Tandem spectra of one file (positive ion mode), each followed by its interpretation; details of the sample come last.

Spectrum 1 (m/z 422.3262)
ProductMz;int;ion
57.070;14;C4H9+
71.085;19;C5H11+
102.127;8;
149.023;100;C8H5O3+
167.034;9;C8H7O4+
203.043;5;
321.835;5;
400.022;5;
What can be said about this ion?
Ion C25H44NO4+, likely [M+NH4]+ of C25H40O4; structure open. Class: Benzene and substituted derivatives. It comes off at 1717 s. CE 30.

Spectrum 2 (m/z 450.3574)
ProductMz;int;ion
57.070;2;
60.081;100;C3H10N+
71.085;2;
73.995;1;
88.112;2;
92.007;3;
92.014;2;
95.913;1;
149.023;7;C8H5O3+
167.034;2;
Annotation?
Ion formula C27H48NO4+; adduct and structure open. It comes off at 1719 s. CE 30.

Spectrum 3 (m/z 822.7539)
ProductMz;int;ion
57.070;57;C4H9+
67.054;30;C5H7+
69.070;30;C5H9+
71.085;48;C5H11+
81.070;52;C6H9+
83.085;47;C6H11+
85.101;41;C6H13+
87.038;8;
92.010;32;
95.085;86;C7H11+
97.101;41;C7H13+
107.086;12;C8H11+
109.101;41;C8H13+
111.117;12;C8H15+
121.101;20;C9H13+
123.116;20;C9H15+
135.117;16;C10H15+
137.132;12;C10H17+
239.235;11;
293.760;10;
536.592;10;
549.486;100;C35H65O4+
551.503;66;C35H67O4+
584.062;11;
Annotation?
triacylglycerol; TG 48:1; C51H96O6; [M+NH4]+. Sum composition; the individual chains are not resolved. It comes off at 1719 s. CE 30.

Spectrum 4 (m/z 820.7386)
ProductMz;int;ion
57.070;51;C4H9+
67.054;53;C5H7+
69.070;72;C5H9+
71.049;5;C4H7O+
71.085;53;C5H11+
79.054;11;C6H7+
81.070;91;C6H9+
83.085;73;C6H11+
85.065;6;C5H9O+
85.101;35;C6H13+
93.069;26;C7H9+
95.085;100;C7H11+
97.101;52;C7H13+
107.085;17;C8H11+
109.101;51;C8H13+
111.080;8;C7H11O+
111.116;22;C8H15+
121.101;55;C9H13+
123.117;29;C9H15+
135.117;51;C10H15+
137.132;20;C10H17+
149.132;17;C11H17+
163.147;5;C12H19+
219.210;14;C16H27+
237.221;24;C16H29O+
239.237;5;C16H31O+
547.473;16;C35H63O4+
549.483;31;
Identity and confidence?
[M+NH4]+ of TG 48:2, C51H94O6 (rule-based lipid annotation). Only the total of carbons and double bonds is known. It comes off at 1719 s. CE 30.

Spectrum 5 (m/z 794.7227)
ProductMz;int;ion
57.070;43;C4H9+
81.070;35;C6H9+
92.008;77;
95.086;30;C7H11+
109.101;54;C8H13+
134.853;23;
186.137;23;
355.997;27;
521.454;100;C33H61O4+
523.469;94;C33H63O4+
549.483;93;
610.818;30;
657.275;29;
What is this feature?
Lipid: TG 46:1 (C49H92O6, [M+NH4]+). Only the total of carbons and double bonds is known. It comes off at 1720 s. CE 30.

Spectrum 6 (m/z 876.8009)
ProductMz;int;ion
81.070;36;C6H9+
92.011;100;
154.124;25;
265.250;23;
321.819;27;
326.866;27;
577.517;80;C37H69O4+
603.532;31;C39H71O4+
757.833;28;
Annotation?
Ion formula C55H106NO6+; adduct and structure open. Class: Glycerolipids. It comes off at 1720 s. CE 30.

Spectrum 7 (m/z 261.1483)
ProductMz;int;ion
57.070;16;C4H9+
65.038;2;
71.085;13;C5H11+
121.028;4;C7H5O2+
149.023;100;C8H5O3+
Which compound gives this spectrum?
Ion formula C16H21O3+; adduct and structure open. Class: Benzene and substituted derivatives. It comes off at 1721 s. CE 30.

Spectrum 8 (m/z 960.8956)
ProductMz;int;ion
67.054;23;C5H7+
69.070;25;C5H9+
71.086;25;C5H11+
81.070;32;C6H9+
83.086;35;C6H11+
85.101;24;C6H13+
92.007;16;
92.012;17;
95.085;53;C7H11+
97.101;26;C7H13+
107.085;13;C8H11+
109.101;39;C8H13+
111.117;13;C8H15+
121.102;17;C9H13+
123.117;11;C9H15+
135.117;26;C10H15+
137.133;11;C10H17+
239.982;11;
302.923;12;
528.269;12;
575.498;84;
661.607;100;
684.166;14;
689.644;80;C45H85O4+
Annotation?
triacylglycerol; TG 58:2; C61H114O6; [M+NH4]+. It comes off at 1721 s. CE 30.

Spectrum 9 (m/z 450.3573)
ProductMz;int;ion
57.070;1;
60.081;100;C3H10N+
88.112;2;
92.006;1;
92.013;3;
93.989;1;
127.950;1;
135.958;1;
149.023;9;C8H5O3+
167.033;1;
177.803;1;
272.772;1;
327.734;1;
342.051;1;
357.875;1;
What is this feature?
Ion formula C27H48NO4+; adduct and structure open. It comes off at 1725 s. CE 30.

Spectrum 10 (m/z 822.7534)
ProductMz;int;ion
57.070;26;C4H9+
58.982;9;
69.070;13;C5H9+
71.086;28;C5H11+
81.070;33;C6H9+
83.085;21;C6H11+
95.086;36;C7H11+
97.101;16;C7H13+
109.101;18;C8H13+
121.101;11;C9H13+
360.413;13;
448.953;12;
495.556;11;
520.492;12;
549.486;100;C35H65O4+
551.502;45;C35H67O4+
755.931;11;
Best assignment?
[M+NH4]+ of TG 48:1, C51H96O6 (rule-based lipid annotation). It comes off at 1726 s. CE 30.

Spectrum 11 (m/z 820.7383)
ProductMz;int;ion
57.070;9;C4H9+
67.054;9;C5H7+
69.070;8;C5H9+
71.085;7;C5H11+
81.070;17;C6H9+
83.085;12;C6H11+
92.014;7;
92.064;6;
92.118;6;
95.086;19;C7H11+
97.101;17;C7H13+
109.101;15;C8H13+
121.101;9;C9H13+
123.116;7;C9H15+
237.222;7;
444.062;7;
522.500;7;
547.473;50;C35H63O4+
549.483;100;
What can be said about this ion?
triacylglycerol; TG 48:2; C51H94O6; [M+NH4]+. It comes off at 1726 s. CE 30.

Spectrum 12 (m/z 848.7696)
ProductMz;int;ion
67.054;37;C5H7+
68.894;21;
69.070;44;C5H9+
71.086;33;C5H11+
83.085;33;C6H11+
92.012;52;
95.086;48;C7H11+
97.102;44;C7H13+
109.101;41;C8H13+
135.117;31;C10H15+
549.487;100;C35H65O4+
575.503;94;C37H67O4+
577.518;83;C37H69O4+
607.482;27;
734.260;30;
What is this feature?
[M+NH4]+ of TG 50:2, C53H98O6 (rule-based lipid annotation). Sum composition; the individual chains are not resolved. It comes off at 1727 s. CE 30.

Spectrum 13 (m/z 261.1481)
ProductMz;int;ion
57.070;16;C4H9+
65.038;1;
71.085;14;C5H11+
121.028;4;
149.023;100;C8H5O3+
Annotation?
Ion formula C16H21O3+; adduct and structure open. Class: Benzene and substituted derivatives. It comes off at 1727 s. CE 30.

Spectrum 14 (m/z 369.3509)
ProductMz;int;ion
69.070;21;C5H9+
71.086;17;C5H11+
81.070;39;C6H9+
83.086;26;C6H11+
92.008;24;
95.085;62;C7H11+
105.069;15;C8H9+
107.086;16;C8H11+
109.101;65;C8H13+
111.117;16;C8H15+
121.101;28;C9H13+
123.116;24;C9H15+
133.101;22;C10H13+
135.117;56;C10H15+
147.116;83;C11H15+
149.133;36;C11H17+
161.132;81;C12H17+
175.148;33;C13H19+
203.179;18;C15H23+
215.179;25;C16H23+
216.983;14;
217.196;14;
224.079;15;
233.224;18;
243.210;21;C18H27+
259.241;16;C19H31+
287.273;22;C21H35+
369.352;100;C27H45+ (precursor)
What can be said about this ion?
Ion formula C27H45+; adduct and structure open. Class: Steroids and steroid derivatives. It comes off at 1729 s. CE 30.

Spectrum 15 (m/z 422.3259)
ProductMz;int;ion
57.070;7;C4H9+
71.085;16;C5H11+
90.923;5;
92.007;10;
92.013;12;
102.128;9;
103.092;5;
149.023;100;C8H5O3+
167.034;13;C8H7O4+
328.893;6;
Identity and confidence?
Ion C25H44NO4+, likely [M+NH4]+ of C25H40O4; structure open. Class: Benzene and substituted derivatives. It comes off at 1729 s. CE 30.

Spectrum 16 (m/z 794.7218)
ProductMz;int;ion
57.070;59;C4H9+
71.085;100;C5H11+
95.085;91;C7H11+
109.102;60;C8H13+
398.056;59;
436.830;68;
457.005;67;
521.455;92;C33H61O4+
523.461;94;
549.487;86;C35H65O4+
583.570;64;
Annotation?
Ion C49H96NO6+, likely [M+NH4]+ of C49H92O6; structure open. Class: Glycerolipids. It comes off at 1729 s. CE 30.

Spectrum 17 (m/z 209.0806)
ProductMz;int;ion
92.010;2;
121.028;1;
149.023;100;C8H5O3+
167.034;2;
What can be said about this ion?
Ion C11H13O4+, likely [M+H]+ of C11H12O4; structure open. Class: Benzene and substituted derivatives. It comes off at 1730 s. CE 30.
Candidates for C11H12O4 [M+H]+, with the chance of each: 2-propoxycarbonylbenzoic acid, CCCOC(=O)c1ccccc1C(=O)O 27%; not listed 73%

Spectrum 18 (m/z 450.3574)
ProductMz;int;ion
57.070;1;
60.081;100;C3H10N+
71.085;2;
88.112;2;
92.011;2;
105.936;1;
129.054;1;
149.023;9;C8H5O3+
155.069;1;
167.035;1;
280.870;1;
290.870;1;
Annotation?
Ion formula C27H48NO4+; adduct and structure open. It comes off at 1732 s. CE 30.

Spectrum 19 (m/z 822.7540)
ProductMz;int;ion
57.070;27;C4H9+
67.054;14;C5H7+
69.070;18;C5H9+
71.085;33;C5H11+
81.070;35;C6H9+
83.085;28;C6H11+
85.101;22;C6H13+
92.008;11;
93.070;9;C7H9+
95.085;35;C7H11+
97.101;12;C7H13+
109.101;23;C8H13+
111.117;9;C8H15+
118.958;4;
121.101;14;C9H13+
123.117;13;C9H15+
135.116;12;C10H15+
137.132;8;C10H17+
149.133;5;C11H17+
237.221;7;C16H29O+
239.235;12;C16H31O+
426.201;4;
523.466;8;
549.484;100;C35H65O4+
551.503;41;C35H67O4+
577.511;4;
614.241;4;
What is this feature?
Level 3: TG 48:1 | C51H96O6 | [M+NH4]+. Sum composition; the individual chains are not resolved. It comes off at 1732 s. CE 30.

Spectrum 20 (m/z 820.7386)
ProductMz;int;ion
57.070;17;C4H9+
67.054;22;C5H7+
69.070;24;C5H9+
71.085;17;C5H11+
81.070;38;C6H9+
83.085;24;C6H11+
85.101;11;C6H13+
92.008;25;
92.014;18;
93.070;11;C7H9+
95.085;41;C7H11+
97.101;23;C7H13+
99.019;11;
109.101;19;C8H13+
111.117;11;C8H15+
121.101;23;C9H13+
123.116;20;C9H15+
135.117;26;C10H15+
171.062;9;
191.822;10;
237.220;12;C16H29O+
290.164;12;
313.276;9;
547.472;51;C35H63O4+
549.484;100;C35H65O4+
553.146;11;
659.491;10;
669.315;10;
Identity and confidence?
Lipid: TG 48:2 (C51H94O6, [M+NH4]+). It comes off at 1733 s. CE 30.

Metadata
Species: Mus musculus
Acquired on: Thermo Q Exactive Orbitrap
Treatment: iso-FA 16:0[D7] tracer
Dose: 100 uM
Cobalamin: 500 nM
Time: 96 h
Genotype: Bckdha knockout
Material: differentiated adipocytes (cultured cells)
Strain: 3T3-L1
Study: Quantifying acyl-chain diversity in isobaric compound lipids containing monomethyl branched-chain fatty acids
